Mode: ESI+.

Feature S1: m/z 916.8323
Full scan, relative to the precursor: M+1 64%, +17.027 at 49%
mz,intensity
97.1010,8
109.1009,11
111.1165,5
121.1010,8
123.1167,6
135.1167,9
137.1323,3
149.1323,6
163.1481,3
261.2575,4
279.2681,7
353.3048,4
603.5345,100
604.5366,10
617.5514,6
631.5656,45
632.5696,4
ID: [M+NH4]+ of TG 55:3, C58H106O6 (rule-based lipid annotation). Observed at 21.4 min. Energy setting: 30.
Peak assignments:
- 97.1010 C7H13+
- 109.1009 C8H13+
- 111.1165 C8H15+
- 121.1010 C9H13+
- 123.1167 C9H15+
- 135.1167 C10H15+
- 149.1323 C11H17+
- 279.2681 C19H35O+
- 353.3048 C22H41O3+
- 603.5345 C39H71O4+
- 631.5656 C41H75O4+

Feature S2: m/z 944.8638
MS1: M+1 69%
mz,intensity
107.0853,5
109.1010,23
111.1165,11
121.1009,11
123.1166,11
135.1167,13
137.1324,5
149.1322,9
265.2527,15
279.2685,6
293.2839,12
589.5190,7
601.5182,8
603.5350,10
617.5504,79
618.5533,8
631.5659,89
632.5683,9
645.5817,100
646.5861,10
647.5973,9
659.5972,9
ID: [M+NH4]+ of TG 57:3, C60H110O6 (rule-based lipid annotation). Observed at 21.4 min. Energy setting: 30.
Peak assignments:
- 107.0853 C8H11+
- 109.1010 C8H13+
- 111.1165 C8H15+
- 121.1009 C9H13+
- 123.1166 C9H15+
- 135.1167 C10H15+
- 137.1324 C10H17+
- 149.1322 C11H17+
- 265.2527 C18H33O+
- 279.2685 C19H35O+
- 293.2839 C20H37O+
- 589.5190 C38H69O4+
- 601.5182 C39H69O4+
- 603.5350 C39H71O4+
- 617.5504 C40H73O4+
- 631.5659 C41H75O4+
- 645.5817 C42H77O4+
- 647.5973 C42H79O4+
- 659.5972 C43H79O4+

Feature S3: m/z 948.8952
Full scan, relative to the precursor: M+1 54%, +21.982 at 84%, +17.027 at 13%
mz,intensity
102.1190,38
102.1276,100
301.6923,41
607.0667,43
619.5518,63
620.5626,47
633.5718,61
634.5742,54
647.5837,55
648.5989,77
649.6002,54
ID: Ion formula C60H118NO6+; adduct and structure open. Likely class: Glycerolipids. Observed at 21.4 min. Energy setting: 30.
Peak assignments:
- 619.5518 C39H73NO4+•
- 634.5742 C40H76NO4+
- 647.5837 C41H77NO4+•

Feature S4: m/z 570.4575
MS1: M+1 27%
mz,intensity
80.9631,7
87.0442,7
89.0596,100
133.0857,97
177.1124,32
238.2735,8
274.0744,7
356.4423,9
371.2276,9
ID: C29H64NO9+; most likely C29H60O9 as [M+NH4]+. No structure assigned. Observed at 21.4 min. Energy setting: 30.
Peak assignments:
- 87.0442 C4H7O2+
- 89.0596 C4H9O2+
- 133.0857 C6H13O3+
- 177.1124 C8H17O4+
- 371.2276 C16H35O9+
Candidates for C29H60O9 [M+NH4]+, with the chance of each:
- CCCCCCCCCCCC(C)OCCOCCOCCOCCOCCOCCOCCOCCO, p=0.26
- CCCCCCCCCCCCCOCCOCCOCCOCCOCCOCCOCCOCCO, p=0.14
- CCCCCCCCCCC(CC)OCCOCCOCCOCCOCCOCCOCCOCCO (in silico), p=0.04
- CCCCCCC(CCCCCC)OCCOCCOCCOCCOCCOCCOCCOCCO (in silico), p=0.03
- other, p=0.53

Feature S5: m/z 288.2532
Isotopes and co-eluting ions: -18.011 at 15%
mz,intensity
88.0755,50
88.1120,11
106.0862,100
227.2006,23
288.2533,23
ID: [M+H]+ of C16H33NO3: Lauryl diethanolamide, CCCCCCCCCCCC(=O)N(CCO)CCO, or an isomer much like it. Observed at 21.4 min. Energy setting: 30.
Peak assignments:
- 88.0755 C4H10NO+
- 88.1120 C5H14N+
- 106.0862 C4H12NO2+
- 227.2006 C14H27O2+
- 288.2533 C16H34NO3+ precursor
Candidates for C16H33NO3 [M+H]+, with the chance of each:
- Lauryl diethanolamide, CCCCCCCCCCCC(=O)N(CCO)CCO, p=0.16
- other, p=0.84

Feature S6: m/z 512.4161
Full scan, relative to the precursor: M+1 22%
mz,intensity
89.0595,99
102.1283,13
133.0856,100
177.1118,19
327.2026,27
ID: C26H58NO8+; most likely C26H54O8 as [M+NH4]+. No structure assigned. Likely class: Organooxygen compounds. Observed at 21.4 min. Energy setting: 30.
Peak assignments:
- 89.0595 C4H9O2+
- 133.0856 C6H13O3+
- 177.1118 C8H17O4+
Candidates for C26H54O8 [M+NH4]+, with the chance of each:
- Dodecylheptaglycol, CCCCCCCCCCCCOCCOCCOCCOCCOCCOCCOCCO, p=0.30
- CCCCCCCCCCC(C)OCCOCCOCCOCCOCCOCCOCCO (in silico), p=0.05
- other, p=0.65

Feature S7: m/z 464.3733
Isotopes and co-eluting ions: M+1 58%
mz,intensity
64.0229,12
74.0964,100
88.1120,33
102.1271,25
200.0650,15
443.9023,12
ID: Ion formula C28H50NO4+; adduct and structure open. Observed at 21.4 min. Energy setting: 30.
Peak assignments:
- 74.0964 C4H12N+
- 88.1120 C5H14N+
- 102.1271 C6H16N+

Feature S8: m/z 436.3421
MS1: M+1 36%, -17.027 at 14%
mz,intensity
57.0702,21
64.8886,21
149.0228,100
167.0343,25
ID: Ion formula C26H46NO4+; adduct and structure open. Observed at 21.4 min. Energy setting: 30.
Peak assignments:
- 57.0702 C4H9+
- 149.0228 C8H5O3+
- 167.0343 C8H7O4+
Candidates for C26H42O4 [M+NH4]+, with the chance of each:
- Dinonyl phthalate, CCCCCCCCCOC(=O)c1ccccc1C(=O)OCCCCCCCCC, p=0.28
- Octyl decyl phthalate, CCCCCCCCCCOC(=O)c1ccccc1C(=O)OCCCCCCCC, p=0.07
- 2-octadecoxycarbonylbenzoic acid, CCCCCCCCCCCCCCCCCCOC(=O)c1ccccc1C(=O)O, p=0.05
- other, p=0.60

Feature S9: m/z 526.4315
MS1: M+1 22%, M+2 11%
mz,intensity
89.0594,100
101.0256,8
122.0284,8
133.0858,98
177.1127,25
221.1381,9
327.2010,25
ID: C27H60NO8+; most likely C27H56O8 as [M+NH4]+. No structure assigned. Observed at 21.4 min. Energy setting: 30.
Peak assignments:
- 327.2010 C14H31O8+
Candidates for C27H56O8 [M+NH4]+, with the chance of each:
- CCCCCCCCCCCCCOCCOCCOCCOCCOCCOCCOCCO, p=0.19
- CCCCCCCCCCCC(C)OCCOCCOCCOCCOCCOCCOCCO (in silico), p=0.10
- other, p=0.71

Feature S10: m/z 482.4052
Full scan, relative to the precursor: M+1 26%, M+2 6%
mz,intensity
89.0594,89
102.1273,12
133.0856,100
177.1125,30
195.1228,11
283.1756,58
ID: C25H56NO7+; most likely C25H52O7 as [M+NH4]+. No structure assigned. Observed at 21.5 min. Energy setting: 30.
Peak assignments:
- 195.1228 C8H19O5+
Candidates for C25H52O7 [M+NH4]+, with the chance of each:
- CCCCCCCCCCCCCOCCOCCOCCOCCOCCOCCO, p=0.28
- CCCCCCCCCCCC(C)OCCOCCOCCOCCOCCOCCO (in silico), p=0.06
- other, p=0.66

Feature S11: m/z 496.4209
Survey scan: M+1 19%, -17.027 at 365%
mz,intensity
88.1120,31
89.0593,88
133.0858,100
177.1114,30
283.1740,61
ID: Ion formula C26H58NO7+; adduct and structure open. Observed at 21.5 min. Energy setting: 30.
Peak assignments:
- 283.1740 C12H27O7+

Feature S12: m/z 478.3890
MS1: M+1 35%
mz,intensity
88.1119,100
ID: Ion formula C29H52NO4+; adduct and structure open. Observed at 21.5 min. Energy setting: 30.
Peak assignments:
- 88.1119 C5H14N+

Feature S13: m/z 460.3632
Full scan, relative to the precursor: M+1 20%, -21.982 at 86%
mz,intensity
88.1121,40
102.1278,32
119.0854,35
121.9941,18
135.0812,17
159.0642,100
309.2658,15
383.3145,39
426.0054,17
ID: Ion formula C25H50NO6+; adduct and structure open. Observed at 21.5 min. Energy setting: 30.
Peak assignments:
- 119.0854 C9H11+
- 135.0812 C9H11O+
- 159.0642 C7H11O4+
- 383.3145 C23H43O4+

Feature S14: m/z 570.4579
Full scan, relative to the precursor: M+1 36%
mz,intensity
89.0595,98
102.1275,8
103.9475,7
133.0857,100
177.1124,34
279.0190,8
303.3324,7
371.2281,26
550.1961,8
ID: C29H64NO9+; most likely C29H60O9 as [M+NH4]+. No structure assigned. Observed at 21.5 min. Energy setting: 30.
Peak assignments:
- 89.0595 C4H9O2+
- 133.0857 C6H13O3+
- 177.1124 C8H17O4+
Candidates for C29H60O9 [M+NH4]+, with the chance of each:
- CCCCCCCCCCCC(C)OCCOCCOCCOCCOCCOCCOCCOCCO, p=0.26
- CCCCCCCCCCCCCOCCOCCOCCOCCOCCOCCOCCOCCO, p=0.14
- CCCCCCCCCCC(CC)OCCOCCOCCOCCOCCOCCOCCOCCO (in silico), p=0.04
- CCCCCCC(CCCCCC)OCCOCCOCCOCCOCCOCCOCCOCCO (in silico), p=0.03
- other, p=0.53

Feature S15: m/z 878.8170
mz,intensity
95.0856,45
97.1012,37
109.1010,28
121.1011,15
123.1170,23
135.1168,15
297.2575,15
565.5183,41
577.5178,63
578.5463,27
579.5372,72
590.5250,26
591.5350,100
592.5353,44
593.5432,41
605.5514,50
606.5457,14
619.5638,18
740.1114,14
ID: C55H108NO6+; most likely C55H104O6 as [M+NH4]+. No structure assigned. Observed at 21.5 min. Energy setting: 30.
Peak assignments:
- 95.0856 C7H11+
- 97.1012 C7H13+
- 109.1010 C8H13+
- 121.1011 C9H13+
- 123.1170 C9H15+
- 135.1168 C10H15+
- 297.2575 C22H33+
- 565.5183 C36H69O4+
- 577.5178 C37H69O4+
- 590.5250 C38H70O4+•
- 591.5350 C38H71O4+
- 606.5457 C38H72NO4+
- 619.5638 C40H75O4+

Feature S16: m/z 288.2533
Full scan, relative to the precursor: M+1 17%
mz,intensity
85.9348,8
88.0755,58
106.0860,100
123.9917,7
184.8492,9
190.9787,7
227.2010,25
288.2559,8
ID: [M+H]+ of C16H33NO3: Lauryl diethanolamide, CCCCCCCCCCCC(=O)N(CCO)CCO, or an isomer much like it. Observed at 21.5 min. Energy setting: 30.
Peak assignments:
- 88.0755 C4H10NO+
- 106.0860 C4H12NO2+
- 227.2010 C14H27O2+
- 288.2559 C16H34NO3+ precursor
Candidates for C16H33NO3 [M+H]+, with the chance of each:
- Lauryl diethanolamide, CCCCCCCCCCCC(=O)N(CCO)CCO, p=0.16
- other, p=0.84

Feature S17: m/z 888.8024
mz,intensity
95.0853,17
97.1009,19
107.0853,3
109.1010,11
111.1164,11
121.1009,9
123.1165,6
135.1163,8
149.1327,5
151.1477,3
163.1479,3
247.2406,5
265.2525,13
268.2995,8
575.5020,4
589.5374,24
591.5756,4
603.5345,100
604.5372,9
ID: C56H106NO6+; most likely C56H102O6 as [M+NH4]+. No structure assigned. Observed at 21.5 min. Energy setting: 30.
Peak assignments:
- 95.0853 C7H11+
- 97.1009 C7H13+
- 109.1010 C8H13+
- 111.1164 C8H15+
- 121.1009 C9H13+
- 123.1165 C9H15+
- 135.1163 C10H15+
- 149.1327 C11H17+
- 247.2406 C18H31+
- 265.2525 C18H33O+
- 268.2995 C18H38N+
- 575.5020 C37H67O4+
- 589.5374 C35H73O6+
- 603.5345 C39H71O4+

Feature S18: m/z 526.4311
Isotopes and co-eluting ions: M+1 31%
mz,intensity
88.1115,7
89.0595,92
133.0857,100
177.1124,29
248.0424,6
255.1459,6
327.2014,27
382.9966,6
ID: C27H60NO8+; most likely C27H56O8 as [M+NH4]+. No structure assigned. Observed at 21.5 min. Energy setting: 30.
Peak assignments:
- 327.2014 C14H31O8+
Candidates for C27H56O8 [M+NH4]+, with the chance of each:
- CCCCCCCCCCCCCOCCOCCOCCOCCOCCOCCOCCO, p=0.19
- CCCCCCCCCCCC(C)OCCOCCOCCOCCOCCOCCOCCO (in silico), p=0.10
- other, p=0.71

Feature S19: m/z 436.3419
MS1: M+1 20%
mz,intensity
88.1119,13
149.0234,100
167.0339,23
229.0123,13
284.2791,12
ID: Ion formula C26H46NO4+; adduct and structure open. Observed at 21.5 min. Energy setting: 30.
Peak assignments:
- 149.0234 C8H5O3+
- 167.0339 C8H7O4+
Candidates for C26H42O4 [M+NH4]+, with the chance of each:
- Dinonyl phthalate, CCCCCCCCCOC(=O)c1ccccc1C(=O)OCCCCCCCCC, p=0.09
- 2-octadecoxycarbonylbenzoic acid, CCCCCCCCCCCCCCCCCCOC(=O)c1ccccc1C(=O)O, p=0.05
- other, p=0.86

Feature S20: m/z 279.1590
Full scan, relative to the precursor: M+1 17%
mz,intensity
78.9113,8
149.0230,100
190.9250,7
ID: Ion formula C16H23O4+; adduct and structure open. Observed at 21.5 min. Energy setting: 30.
Peak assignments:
- 149.0230 C8H5O3+
Candidates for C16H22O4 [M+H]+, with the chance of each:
- Dibutyl phthalate, CCCCOC(=O)c1ccccc1C(=O)OCCCC, p=0.25
- Diisobutyl phthalate, CC(C)COC(=O)c1ccccc1C(=O)OCC(C)C, p=0.05
- Octyl hydrogen phthalate, CCCCCCCCOC(=O)c1ccccc1C(=O)O, p=0.04
- other, p=0.66

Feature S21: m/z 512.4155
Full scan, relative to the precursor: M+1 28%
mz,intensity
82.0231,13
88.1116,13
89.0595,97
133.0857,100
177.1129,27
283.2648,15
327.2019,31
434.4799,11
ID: C26H58NO8+; most likely C26H54O8 as [M+NH4]+. No structure assigned. Observed at 21.5 min. Energy setting: 30.
Peak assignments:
- 89.0595 C4H9O2+
- 133.0857 C6H13O3+
Candidates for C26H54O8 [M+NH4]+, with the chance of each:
- Dodecylheptaglycol, CCCCCCCCCCCCOCCOCCOCCOCCOCCOCCOCCO, p=0.30
- CCCCCCCCCCC(C)OCCOCCOCCOCCOCCOCCOCCO (in silico), p=0.05
- other, p=0.65

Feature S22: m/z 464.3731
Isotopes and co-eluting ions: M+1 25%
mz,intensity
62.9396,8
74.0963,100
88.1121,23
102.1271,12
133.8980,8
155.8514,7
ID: Ion formula C28H50NO4+; adduct and structure open. Observed at 21.5 min. Energy setting: 30.
Peak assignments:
- 74.0963 C4H12N+
- 88.1121 C5H14N+
- 102.1271 C6H16N+

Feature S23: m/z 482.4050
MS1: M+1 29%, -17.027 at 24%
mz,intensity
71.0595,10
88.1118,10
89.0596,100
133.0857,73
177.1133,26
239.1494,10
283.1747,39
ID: C25H56NO7+; most likely C25H52O7 as [M+NH4]+. No structure assigned. Observed at 21.6 min. Energy setting: 30.
Peak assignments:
- 239.1494 C10H23O6+
- 283.1747 C12H27O7+
Candidates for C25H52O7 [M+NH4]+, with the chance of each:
- CCCCCCCCCCCCCOCCOCCOCCOCCOCCOCCO, p=0.28
- CCCCCCCCCCCC(C)OCCOCCOCCOCCOCCOCCO (in silico), p=0.06
- other, p=0.66

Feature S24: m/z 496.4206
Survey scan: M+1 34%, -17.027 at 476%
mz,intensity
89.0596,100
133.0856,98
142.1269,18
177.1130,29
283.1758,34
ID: C26H58NO7+; most likely C26H54O7 as [M+NH4]+. No structure assigned. Likely class: Organooxygen compounds. Observed at 21.6 min. Energy setting: 30.
Candidates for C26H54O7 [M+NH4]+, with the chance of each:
- 3,6,9,12,15,18-Hexaoxadotriacontan-1-ol, CCCCCCCCCCCCCCOCCOCCOCCOCCOCCOCCO, p=0.30
- CCCCCCCCCCCCC(C)OCCOCCOCCOCCOCCOCCO (in silico), p=0.07
- other, p=0.63

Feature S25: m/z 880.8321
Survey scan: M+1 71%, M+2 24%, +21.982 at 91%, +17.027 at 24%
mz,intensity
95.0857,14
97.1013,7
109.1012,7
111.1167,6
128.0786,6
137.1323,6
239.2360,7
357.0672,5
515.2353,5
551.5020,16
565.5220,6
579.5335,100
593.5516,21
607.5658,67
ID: Lipid: TG 52:0 (C55H106O6, [M+NH4]+). Observed at 21.6 min. Energy setting: 30.
Peak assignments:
- 95.0857 C7H11+
- 97.1013 C7H13+
- 109.1012 C8H13+
- 111.1167 C8H15+
- 137.1323 C10H17+
- 239.2360 C16H31O+
- 551.5020 C35H67O4+
- 579.5335 C37H71O4+
- 607.5658 C39H75O4+

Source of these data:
MS platform: Thermo Orbitrap ID-X Tribrid
Study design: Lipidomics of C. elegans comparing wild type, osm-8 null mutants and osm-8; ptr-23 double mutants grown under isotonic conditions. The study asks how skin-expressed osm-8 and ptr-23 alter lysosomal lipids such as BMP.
Method: positive mode lipidomics, C18
Run type: pooled QC
This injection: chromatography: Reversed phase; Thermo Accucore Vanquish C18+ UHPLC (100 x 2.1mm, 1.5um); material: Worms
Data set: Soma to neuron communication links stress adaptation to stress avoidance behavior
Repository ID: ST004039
